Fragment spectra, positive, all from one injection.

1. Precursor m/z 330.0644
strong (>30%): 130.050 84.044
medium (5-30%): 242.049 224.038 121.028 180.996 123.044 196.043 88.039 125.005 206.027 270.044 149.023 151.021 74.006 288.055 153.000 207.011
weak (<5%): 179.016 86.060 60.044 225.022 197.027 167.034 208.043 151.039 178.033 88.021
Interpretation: Composition C13H16NO7S+; not identified further. Estimated probability 1.00. It comes off at 7.7 min.
Annotated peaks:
74.006 C2H4NS+
84.044 C4H6NO+
88.039 C3H6NO2+
121.028 C7H5O2+
123.044 C7H7O2+
125.005 C6H5OS+
130.050 C5H8NO3+
149.023 C8H5O3+
151.021 C8H7OS+
153.000 C7H5O2S+
179.016 C9H7O2S+
180.996 C8H5O3S+
196.043 C9H10NO2S+
206.027 C10H8NO2S+
207.011 C10H7O3S+
224.038 C10H10NO3S+
242.049 C10H12NO4S+ (loss of C3H4O3)
270.044 C11H12NO5S+ (loss of C2H4O2)

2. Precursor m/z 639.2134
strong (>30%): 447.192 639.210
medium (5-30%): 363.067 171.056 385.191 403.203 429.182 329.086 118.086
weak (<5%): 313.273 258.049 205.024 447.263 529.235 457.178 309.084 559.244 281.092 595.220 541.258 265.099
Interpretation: Unassigned. It comes off at 7.2 min.

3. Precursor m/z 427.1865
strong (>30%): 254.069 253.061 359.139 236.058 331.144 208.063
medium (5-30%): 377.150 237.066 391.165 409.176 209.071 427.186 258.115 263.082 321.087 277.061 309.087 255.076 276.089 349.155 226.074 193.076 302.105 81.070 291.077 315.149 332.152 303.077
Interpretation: C23H27N2O6+; most likely C23H26N2O6 as [M+H]+. No structure assigned. Likely class: Diazanaphthalenes. Estimated probability 0.99. It comes off at 7.3 min.
Annotated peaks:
81.070 C6H9+
193.076 C13H9N2+
208.063 C13H8N2O+•
209.071 C13H9N2O+
236.058 C14H8N2O2+•
237.066 C14H9N2O2+
253.061 C14H9N2O3+
254.069 C14H10N2O3+•
255.076 C14H11N2O3+
258.115 C18H14N2+•
263.082 C16H11N2O2+
276.089 C17H12N2O2+•
309.087 C17H13N2O4+
315.149 C21H19N2O+
331.144 C21H19N2O2+ (loss of C2H8O4)
349.155 C21H21N2O3+ (loss of C2H6O3)
359.139 C22H19N2O3+ (loss of CH8O3)
377.150 C22H21N2O4+ (loss of CH6O2)
391.165 C23H23N2O4+ (loss of 2 H2O)
409.176 C23H25N2O5+ (loss of H2O)
427.186 precursor

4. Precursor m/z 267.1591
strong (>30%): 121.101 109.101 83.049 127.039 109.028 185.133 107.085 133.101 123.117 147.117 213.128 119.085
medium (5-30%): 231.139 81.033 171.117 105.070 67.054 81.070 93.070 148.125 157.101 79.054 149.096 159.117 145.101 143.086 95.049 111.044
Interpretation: Composition C15H23O4+; not identified further. Estimated probability 0.99. It comes off at 7.5 min.
Annotated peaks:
67.054 C5H7+
79.054 C6H7+
81.033 C5H5O+
81.070 C6H9+
83.049 C5H7O+
93.070 C7H9+
95.049 C6H7O+
105.070 C8H9+
107.085 C8H11+
109.028 C6H5O2+
109.101 C8H13+
111.044 C6H7O2+
119.085 C9H11+
121.101 C9H13+
123.117 C9H15+
127.039 C6H7O3+
133.101 C10H13+
143.086 C11H11+
145.101 C11H13+
147.117 C11H15+
148.125 C11H16+•
149.096 C10H13O+
157.101 C12H13+
159.117 C12H15+
171.117 C13H15+ (loss of C2H8O4)
185.133 C14H17+ (loss of CH6O4)
213.128 C15H17O+ (loss of 3 H2O)
231.139 C15H19O2+ (loss of 2 H2O)

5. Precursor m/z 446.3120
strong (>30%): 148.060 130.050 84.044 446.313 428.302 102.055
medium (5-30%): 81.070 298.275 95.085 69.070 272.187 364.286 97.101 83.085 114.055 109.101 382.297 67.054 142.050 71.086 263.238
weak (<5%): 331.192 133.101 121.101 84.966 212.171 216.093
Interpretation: C23H44NO7+; most likely C23H43NO7 as [M+H]+. No structure assigned. Estimated probability 0.97. It comes off at 7.5 min.
Candidates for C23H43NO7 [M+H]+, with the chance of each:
0.06 CCCCCCCCC(O)C(O)CCCCCCCC(=O)NC(CCC(=O)O)C(=O)O (in silico)
0.05 O=C(O)CCC(NC(=O)CC(O)CCCCCCCCCCCCCCCO)C(=O)O (in silico)
0.05 CCCCCC(OC(=O)CCC(N)C(=O)O)C(O)CCCCCCCCCCC(=O)O
0.84 none of these
Annotated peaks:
67.054 C5H7+
69.070 C5H9+
71.086 C5H11+
81.070 C6H9+
83.085 C6H11+
84.044 C4H6NO+
95.085 C7H11+
97.101 C7H13+
102.055 C4H8NO2+
109.101 C8H13+
114.055 C5H8NO2+
121.101 C9H13+
130.050 C5H8NO3+
133.101 C10H13+
142.050 C6H8NO3+
148.060 C5H10NO4+
263.238 C18H31O+
364.286 C22H38NO3+ (loss of CH6O4)
446.313 precursor

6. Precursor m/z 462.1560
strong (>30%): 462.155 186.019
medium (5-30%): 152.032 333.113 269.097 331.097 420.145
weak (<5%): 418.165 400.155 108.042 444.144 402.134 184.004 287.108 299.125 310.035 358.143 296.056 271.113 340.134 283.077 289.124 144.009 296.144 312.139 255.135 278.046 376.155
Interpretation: C21H29NNaO7S+; most likely C21H29NO7S as [M+Na]+. No structure assigned. Estimated probability 0.98. It comes off at 7.7 min.
Annotated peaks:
108.042 C4H7NNaO+
152.032 C5H7NNaO3+
184.004 C5H7NNaO3S+
269.097 C15H18NaOS+
296.056 C11H15NNaO5S+
299.125 C16H20NaO4+
310.035 C11H13NNaO6S+
331.097 C16H20NaO4S+
333.113 C16H22NaO4S+
400.155 C20H27NNaO4S+ (loss of CH2O3)
402.134 C19H25NNaO5S+ (loss of C2H4O2)
418.165 C20H29NNaO5S+ (loss of CO2)
420.145 C19H27NNaO6S+ (loss of C2H2O)
444.144 C21H27NNaO6S+ (loss of H2O)
462.155 precursor

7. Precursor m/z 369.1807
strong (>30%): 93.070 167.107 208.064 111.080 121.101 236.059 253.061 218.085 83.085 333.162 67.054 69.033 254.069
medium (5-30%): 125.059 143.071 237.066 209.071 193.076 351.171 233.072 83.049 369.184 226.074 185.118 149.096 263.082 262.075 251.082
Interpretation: C21H25N2O4+; most likely C21H24N2O4 as [M+H]+. No structure assigned. Estimated probability 0.93. It comes off at 7.8 min.
Annotated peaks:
67.054 C5H7+
69.033 C4H5O+
83.049 C5H7O+
83.085 C6H11+
93.070 C7H9+
111.080 C7H11O+
121.101 C9H13+
125.059 C7H9O2+
143.071 C7H11O3+
149.096 C10H13O+
167.107 C10H15O2+
185.118 C10H17O3+
193.076 C13H9N2+
208.064 C13H8N2O+•
209.071 C13H9N2O+
218.085 C15H10N2+•
226.074 C13H10N2O2+•
236.059 C14H8N2O2+•
237.066 C14H9N2O2+
251.082 C15H11N2O2+
253.061 C14H9N2O3+
254.069 C14H10N2O3+•
351.171 C21H23N2O3+ (loss of H2O)
369.184 precursor

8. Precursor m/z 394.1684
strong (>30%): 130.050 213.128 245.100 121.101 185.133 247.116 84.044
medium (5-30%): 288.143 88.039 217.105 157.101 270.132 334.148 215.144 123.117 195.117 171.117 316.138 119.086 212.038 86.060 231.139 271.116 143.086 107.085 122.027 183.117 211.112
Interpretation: Composition C20H28NO5S+; not identified further. Estimated probability 0.98. It comes off at 7.6 min.
Annotated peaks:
84.044 C4H6NO+
86.060 C4H8NO+
88.039 C3H6NO2+
107.085 C8H11+
119.086 C9H11+
121.101 C9H13+
122.027 C3H8NO2S+
123.117 C9H15+
130.050 C5H8NO3+
143.086 C11H11+
157.101 C12H13+
171.117 C13H15+
183.117 C14H15+
185.133 C14H17+
195.117 C15H15+
211.112 C15H15O+
212.038 C9H10NO3S+
213.128 C15H17O+
215.144 C15H19O+
217.105 C14H17S+
231.139 C15H19O2+
245.100 C15H17OS+
247.116 C15H19OS+
334.148 C18H24NO3S+ (loss of C2H4O2)

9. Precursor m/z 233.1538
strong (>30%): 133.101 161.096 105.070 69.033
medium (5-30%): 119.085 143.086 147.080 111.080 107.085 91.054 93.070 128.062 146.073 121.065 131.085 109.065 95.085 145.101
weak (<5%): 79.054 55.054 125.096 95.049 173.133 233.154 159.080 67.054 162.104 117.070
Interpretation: Composition C15H21O2+; not identified further. Estimated probability 1.00. It comes off at 7.8 min.
Annotated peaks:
55.054 C4H7+
69.033 C4H5O+
79.054 C6H7+
91.054 C7H7+
93.070 C7H9+
95.085 C7H11+
105.070 C8H9+
107.085 C8H11+
109.065 C7H9O+
111.080 C7H11O+
119.085 C9H11+
121.065 C8H9O+
131.085 C10H11+
133.101 C10H13+
143.086 C11H11+ (loss of C4H10O2)
145.101 C11H13+ (loss of C4H8O2)
147.080 C10H11O+ (loss of C5H10O)
161.096 C11H13O+ (loss of C4H8O)
233.154 precursor

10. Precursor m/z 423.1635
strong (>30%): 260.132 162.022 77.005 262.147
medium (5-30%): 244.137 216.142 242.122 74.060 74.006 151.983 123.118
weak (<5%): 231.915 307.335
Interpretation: No annotation. It comes off at 7.3 min.

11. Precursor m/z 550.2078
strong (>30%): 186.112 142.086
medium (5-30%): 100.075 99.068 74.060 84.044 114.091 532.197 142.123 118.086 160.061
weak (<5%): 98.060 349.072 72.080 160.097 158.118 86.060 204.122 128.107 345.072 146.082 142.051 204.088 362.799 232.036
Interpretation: Tentative composition C30H32NO9+. Likely class: Naphthopyrans. Estimated probability 0.60. It comes off at 7.3 min.
Annotated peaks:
72.080 C4H10N+
74.060 C3H8NO+
84.044 C4H6NO+
98.060 C5H8NO+
100.075 C5H10NO+
114.091 C6H12NO+
118.086 C5H12NO2+
142.086 C7H12NO2+
142.123 C8H16NO+
160.061 C6H10NO4+
186.112 C9H16NO3+
532.197 C30H30NO8+ (loss of H2O)

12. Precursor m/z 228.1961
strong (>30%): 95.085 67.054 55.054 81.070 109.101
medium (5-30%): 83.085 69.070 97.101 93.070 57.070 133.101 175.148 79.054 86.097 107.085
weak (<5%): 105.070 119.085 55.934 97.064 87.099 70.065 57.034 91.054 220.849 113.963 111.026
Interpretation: Composition C13H26NO2+; not identified further. Estimated probability 1.00. It comes off at 7.8 min.
Annotated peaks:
55.054 C4H7+
57.070 C4H9+
67.054 C5H7+
69.070 C5H9+
79.054 C6H7+
81.070 C6H9+
83.085 C6H11+
86.097 C5H12N+
93.070 C7H9+
95.085 C7H11+
97.101 C7H13+
105.070 C8H9+
107.085 C8H11+
109.101 C8H13+
119.085 C9H11+
133.101 C10H13+ (loss of C3H13NO2)
175.148 C13H19+ (loss of 2 H2O + NH3)

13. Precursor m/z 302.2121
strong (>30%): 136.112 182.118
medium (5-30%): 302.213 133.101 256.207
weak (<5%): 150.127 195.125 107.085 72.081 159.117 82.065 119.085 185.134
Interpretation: C19H28NO2+; most likely C19H27NO2 as [M+H]+. No structure assigned. Estimated probability 0.70. It comes off at 7.4 min.
Candidates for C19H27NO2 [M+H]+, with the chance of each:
0.17 CC1C2NC3(C)CC(C(=O)OC45CC6CC(C4)C(C6)C5)C12C3
0.09 Cc1cc(C)c(C2(C)C(=O)NC3(CCCCC3)C2O)c(C)c1
0.08 COC(=O)CC1C(Cc2ccccc2)CC2C(C)CC1N2C
0.66 none of these
Annotated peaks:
133.101 C10H13+
136.112 C9H14N+
150.127 C10H16N+
182.118 C10H16NO2+
256.207 C18H26N+ (loss of CH2O2)
302.213 precursor

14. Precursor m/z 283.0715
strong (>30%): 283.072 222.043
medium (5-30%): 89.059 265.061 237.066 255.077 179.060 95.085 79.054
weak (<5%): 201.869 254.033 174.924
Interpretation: Composition C15H11N2O4+; not identified further. Likely class: Diazanaphthalenes. May be an in-source fragment. Estimated probability 1.00. It comes off at 7.3 min.
Annotated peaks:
179.060 C12H7N2+
237.066 C14H9N2O2+ (loss of CH2O2)
255.077 C14H11N2O3+ (loss of CO)
265.061 C15H9N2O3+ (loss of H2O)
283.072 precursor

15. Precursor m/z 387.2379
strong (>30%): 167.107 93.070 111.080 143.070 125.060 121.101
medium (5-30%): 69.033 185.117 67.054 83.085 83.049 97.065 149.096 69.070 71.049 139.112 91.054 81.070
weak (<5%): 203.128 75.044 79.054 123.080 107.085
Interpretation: 2-[5-[2-[2-[5-(2-hydroxypropyl)oxolan-2-yl]propanoyloxy]propyl]oxolan-2-yl]propanoic acid, C20H34O7, [M+H]+, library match (level 2). SMILES CC(O)CC1CCC(C(C)C(=O)OC(C)CC2CCC(C(C)C(=O)O)O2)O1. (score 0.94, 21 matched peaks). It comes off at 7.8 min.
Annotated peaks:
67.054 C5H7+
69.033 C4H5O+
69.070 C5H9+
71.049 C4H7O+
75.044 C3H7O2+
81.070 C6H9+
83.049 C5H7O+
83.085 C6H11+
93.070 C7H9+
97.065 C6H9O+
107.085 C8H11+
111.080 C7H11O+
121.101 C9H13+
123.080 C8H11O+
125.060 C7H9O2+
139.112 C9H15O+
143.070 C7H11O3+ (*C1CCC(C(C)C(=O)O)O1)
149.096 C10H13O+
167.107 C10H15O2+
185.117 C10H17O3+
203.128 C10H19O4+

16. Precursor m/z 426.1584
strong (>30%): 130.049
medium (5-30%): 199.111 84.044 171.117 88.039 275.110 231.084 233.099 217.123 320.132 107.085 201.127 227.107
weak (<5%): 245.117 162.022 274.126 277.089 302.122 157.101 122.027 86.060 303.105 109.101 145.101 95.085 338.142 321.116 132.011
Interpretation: C20H28NO7S+; most likely C20H27NO7S as [M+H]+. No structure assigned. Estimated probability 0.93. It comes off at 7.1 min.
Annotated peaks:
84.044 C4H6NO+
88.039 C3H6NO2+
107.085 C8H11+
130.049 C5H8NO3+
171.117 C13H15+
199.111 C14H15O+
201.127 C14H17O+
217.123 C14H17O2+
227.107 C15H15O2+
231.084 C14H15OS+
233.099 C14H17OS+
245.117 C15H17O3+
275.110 C16H19O2S+
320.132 C17H22NO3S+

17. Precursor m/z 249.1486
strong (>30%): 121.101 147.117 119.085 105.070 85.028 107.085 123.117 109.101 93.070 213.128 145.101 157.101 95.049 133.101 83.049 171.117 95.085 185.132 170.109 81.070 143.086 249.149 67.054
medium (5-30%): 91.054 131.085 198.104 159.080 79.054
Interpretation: Composition C15H21O3+; not identified further. Estimated probability 1.00. It comes off at 7.1 min.
Annotated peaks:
67.054 C5H7+
79.054 C6H7+
81.070 C6H9+
83.049 C5H7O+
85.028 C4H5O2+
91.054 C7H7+
93.070 C7H9+
95.049 C6H7O+
95.085 C7H11+
105.070 C8H9+
107.085 C8H11+
109.101 C8H13+
119.085 C9H11+
121.101 C9H13+
123.117 C9H15+
131.085 C10H11+
133.101 C10H13+
143.086 C11H11+
145.101 C11H13+
147.117 C11H15+
157.101 C12H13+ (loss of C3H8O3)
159.080 C11H11O+ (loss of C4H10O2)
170.109 C13H14+•
171.117 C13H15+ (loss of C2H6O3)
185.132 C14H17+ (loss of CH2O2 + H2O)
198.104 C14H14O+•
213.128 C15H17O+ (loss of 2 H2O)
249.149 precursor

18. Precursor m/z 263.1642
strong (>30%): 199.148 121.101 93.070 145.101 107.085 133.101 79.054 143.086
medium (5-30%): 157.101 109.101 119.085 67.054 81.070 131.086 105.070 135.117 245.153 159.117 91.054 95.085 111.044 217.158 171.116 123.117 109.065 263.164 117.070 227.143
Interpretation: Composition C16H23O3+; not identified further. Estimated probability 1.00. It comes off at 7.4 min.
Annotated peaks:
67.054 C5H7+
79.054 C6H7+
81.070 C6H9+
91.054 C7H7+
93.070 C7H9+
95.085 C7H11+
105.070 C8H9+
107.085 C8H11+
109.065 C7H9O+
109.101 C8H13+
111.044 C6H7O2+
117.070 C9H9+
119.085 C9H11+
121.101 C9H13+
123.117 C9H15+
131.086 C10H11+
133.101 C10H13+
135.117 C10H15+
143.086 C11H11+
145.101 C11H13+
157.101 C12H13+
159.117 C12H15+
171.116 C13H15+ (loss of C3H8O3)
199.148 C15H19+ (loss of CH2O2 + H2O)
227.143 C16H19O+ (loss of 2 H2O)
245.153 C16H21O2+ (loss of H2O)
263.164 precursor

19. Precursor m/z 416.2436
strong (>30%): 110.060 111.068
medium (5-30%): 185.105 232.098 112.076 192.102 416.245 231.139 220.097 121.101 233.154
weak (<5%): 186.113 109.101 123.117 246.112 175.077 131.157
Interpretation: Tentative composition C24H34NO5+. Estimated probability 0.74. It comes off at 7.4 min.
Annotated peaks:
110.060 C6H8NO+
112.076 C6H10NO+
121.101 C9H13+
186.113 C9H16NO3+
192.102 C11H14NO2+
220.097 C12H14NO3+
231.139 C15H19O2+
232.098 C13H14NO3+
233.154 C15H21O2+
416.245 precursor

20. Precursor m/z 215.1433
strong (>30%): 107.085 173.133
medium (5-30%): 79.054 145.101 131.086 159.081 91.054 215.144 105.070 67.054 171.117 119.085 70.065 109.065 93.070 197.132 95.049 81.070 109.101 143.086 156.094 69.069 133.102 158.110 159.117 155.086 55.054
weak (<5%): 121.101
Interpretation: Composition C15H19O+; not identified further. Estimated probability 1.00. It comes off at 7.3 min.
Annotated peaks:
55.054 C4H7+
67.054 C5H7+
69.069 C5H9+
79.054 C6H7+
81.070 C6H9+
91.054 C7H7+
93.070 C7H9+
95.049 C6H7O+
105.070 C8H9+
107.085 C8H11+
109.065 C7H9O+
109.101 C8H13+
119.085 C9H11+ (loss of C6H8O)
121.101 C9H13+ (loss of C6H6O)
131.086 C10H11+ (loss of C5H8O)
133.102 C10H13+ (loss of C5H6O)
143.086 C11H11+ (loss of C4H8O)
145.101 C11H13+ (loss of C4H6O)
155.086 C12H11+ (loss of C3H8O)
159.081 C11H11O+ (loss of C4H8)
159.117 C12H15+ (loss of C3H4O)
171.117 C13H15+ (loss of C2H4O)
173.133 C13H17+ (loss of C2H2O)
197.132 C15H17+ (loss of H2O)
215.144 precursor

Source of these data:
Organism or sample type: Amycolatopsis japonicum
Acquired on: Orbitrap ID-X
Preparation in this study: Agar plate cultures sampled spatially; non-targeted LC-MS/MS on Orbitrap ID-X.
Run details: setting: agar plate; genotype: EDDS gene deletion mutant
Title: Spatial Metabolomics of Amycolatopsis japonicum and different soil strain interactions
